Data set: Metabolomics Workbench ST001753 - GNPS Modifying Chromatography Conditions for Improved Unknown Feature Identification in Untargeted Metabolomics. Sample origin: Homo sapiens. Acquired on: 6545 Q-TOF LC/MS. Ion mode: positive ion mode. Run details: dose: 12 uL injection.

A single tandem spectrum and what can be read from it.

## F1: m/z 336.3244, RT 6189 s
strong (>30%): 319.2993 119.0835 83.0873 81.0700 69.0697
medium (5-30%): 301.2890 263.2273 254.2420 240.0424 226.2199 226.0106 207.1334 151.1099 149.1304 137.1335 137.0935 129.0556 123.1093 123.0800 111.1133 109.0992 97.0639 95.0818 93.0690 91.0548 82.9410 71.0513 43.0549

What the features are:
F1 (336.3244): Ion formula C22H42NO+; adduct and structure open.
Peak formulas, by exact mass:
- 319.2993: C22H39O+ (NH3 lost)
- 301.2890: C22H37+ (H2O + NH3 lost)
- 123.0800: C8H11O+
- 97.0639: C6H9O+
- 93.0690: C7H9+
- 91.0548: C7H7+
- 81.0700: C6H9+
- 69.0697: C5H9+
- 43.0549: C3H7+
